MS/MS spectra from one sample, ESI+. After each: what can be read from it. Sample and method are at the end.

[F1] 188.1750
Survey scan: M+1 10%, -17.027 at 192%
54.065	26
58.065	56	C3H8N+
72.080	54	C4H10N+
84.080	56	C5H10N+
90.063	20
100.075	23	C5H10NO+
112.111	30	C7H14N+
114.091	88	C6H12NO+
148.980	19
167.867	20
171.148	90	C9H19N2O+
188.175	100	precursor
Interpretation: Formula C9H21N3O, ion [M+H]+. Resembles N8-Acetylspermidine (CC(O)=NCCCCNCCCN) but not peak for peak; possibly an isomer. Belongs to Carboximidic acids and derivatives. RT 626 s. Collision energy 35.

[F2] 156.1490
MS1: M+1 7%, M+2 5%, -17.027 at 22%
51.034	2
57.895	2
58.065	5	C3H8N+
61.944	3
70.031	3
72.080	100	C4H10N+
80.113	2
85.076	95	C4H9N2+
111.067	2
111.091	4
156.149	13	precursor
Interpretation: Ion C8H18N3+, likely [M+H]+ of C8H17N3; structure open. RT 626 s. Collision energy 35.

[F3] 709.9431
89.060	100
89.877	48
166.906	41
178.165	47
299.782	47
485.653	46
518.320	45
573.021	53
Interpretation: No annotation. RT 627 s. Collision energy 35.

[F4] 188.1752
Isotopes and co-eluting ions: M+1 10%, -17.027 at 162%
57.966	15
58.065	46	C3H8N+
62.917	20
72.080	43	C4H10N+
84.080	29	C5H10N+
109.913	13
112.112	25	C7H14N+
114.091	77	C6H12NO+ from *CCCCN=C(C)O
171.149	80	C9H19N2O+
172.915	14
188.175	100	precursor
Interpretation: Putatively N8-Acetylspermidine (C9H21N3O, [M+H]+): CC(O)=NCCCCNCCCN Regioisomers cannot be ruled out by MS2. (Organic acids and derivatives / Carboximidic acids and derivatives). RT 629 s. Collision energy 35.

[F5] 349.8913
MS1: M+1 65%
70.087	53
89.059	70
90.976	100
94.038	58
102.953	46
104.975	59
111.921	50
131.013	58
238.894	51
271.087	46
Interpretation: Not annotated. RT 631 s. Collision energy 35.

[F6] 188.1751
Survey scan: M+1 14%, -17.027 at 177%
58.065	75	C3H8N+
58.066	19
60.044	23	C2H6NO+
72.081	39	C4H10N+
84.080	49	C5H10N+
99.995	16
112.112	34	C7H14N+
114.091	91	C6H12NO+ from *CCCCN=C(C)O
134.848	19
143.116	18	C7H15N2O+
154.933	19
171.148	100	C9H19N2O+
188.175	80	precursor
Interpretation: Neutral formula C9H21N3O ([M+H]+); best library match N8-Acetylspermidine, SMILES CC(O)=NCCCCNCCCN. Isomers are not excluded. (Organic acids and derivatives > Carboximidic acids and derivatives). RT 632 s. Collision energy 35.

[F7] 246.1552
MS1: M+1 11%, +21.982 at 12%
70.065	100	C4H8N+
112.086	17	C5H10N3+
121.124	12
144.059	15
156.915	13
167.177	15
186.123	19	C8H16N3O2+
187.107	18	C8H15N2O3+
229.129	25	C9H17N4O3+
246.155	22	precursor
Interpretation: Ion C9H20N5O3+, likely [M+H]+ of C9H19N5O3; structure open. Likely class: Carboxylic acids and derivatives. RT 633 s. Collision energy 35.
Chance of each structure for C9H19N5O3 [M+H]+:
- Arginylalanine, CC(NC(=O)C(N)CCCNC(=N)N)C(=O)O: 0.10
- something else: 0.90

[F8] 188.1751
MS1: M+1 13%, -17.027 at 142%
55.054	11	C4H7+
58.065	58	C3H8N+
72.080	41	C4H10N+
77.940	12
84.080	48	C5H10N+
100.007	13
104.995	11
112.111	27	C7H14N+
114.091	95	C6H12NO+ from *CCCCN=C(C)O
161.830	12
171.148	93	C9H19N2O+
188.175	100	precursor
Interpretation: [M+H]+, C9H21N3O, C(CCN=C(C)O)CNCCCN, N8-Acetylspermidine [level 2]. (Carboximidic acids and derivatives). RT 636 s. Collision energy 35.

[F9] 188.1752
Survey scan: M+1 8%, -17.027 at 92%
58.065	60	C3H8N+
72.080	37	C4H10N+
84.080	30	C5H10N+
91.968	10
103.868	11
112.112	40	C7H14N+
114.091	100	C6H12NO+ from *CCCCN=C(C)O
129.890	11
171.148	74	C9H19N2O+
184.811	10
188.175	79	precursor
Interpretation: Putatively N8-Acetylspermidine (C9H21N3O, [M+H]+): CC(O)=NCCCCNCCCN. Compound class: Organic acids and derivatives / Carboximidic acids and derivatives. RT 639 s. Collision energy 35.

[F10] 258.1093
59.949	15
73.965	17
86.096	22	C5H12N+
104.106	100	C5H14NO+
113.953	19
124.999	32	C2H6O4P+
222.846	18
225.268	17
Interpretation: Composition C8H21NO6P+; not identified further. Likely class: Glycerophospholipids. RT 641 s. Collision energy 35.

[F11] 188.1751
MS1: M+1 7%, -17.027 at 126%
58.065	42	C3H8N+
60.044	9	C2H6NO+
61.077	7
72.080	34	C4H10N+
84.080	37	C5H10N+
100.075	8	C5H10NO+ from *CCCN=C(C)O
112.112	32	C7H14N+
114.091	69	C6H12NO+ from *CCCCN=C(C)O
129.027	6
131.118	15	C6H15N2O+ from *NCCCCN=C(C)O
143.117	7	C7H15N2O+
166.044	7
171.149	100	C9H19N2O+
188.175	83	precursor
Interpretation: Level 2: N8-Acetylspermidine | C9H21N3O | [M+H]+ | CC(O)=NCCCCNCCCN. Belongs to Carboximidic acids and derivatives. RT 642 s. Collision energy 35.

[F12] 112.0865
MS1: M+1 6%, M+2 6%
68.049	17	C4H6N+
83.060	11	C4H7N2+
95.060	100	C5H7N2+
112.086	12	precursor
Interpretation: C5H9N3, seen as [M+H]+. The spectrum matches Histamine, n1c[nH]cc1CCN (MSI level 2). Belongs to Organic nitrogen compounds / Organonitrogen compounds. RT 644 s. Collision energy 35.

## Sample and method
Organism or sample type: Homo sapiens
Mass spectrometer: Obitrap ID-X Tribrid
Method: HILIC, positive ESI, metabolomics
Time: 2-10 days (fresh, pre-placement)
Material: tibial bone
Clinical group: deceased body donor
Decomposition stage: Fresh
Dataset: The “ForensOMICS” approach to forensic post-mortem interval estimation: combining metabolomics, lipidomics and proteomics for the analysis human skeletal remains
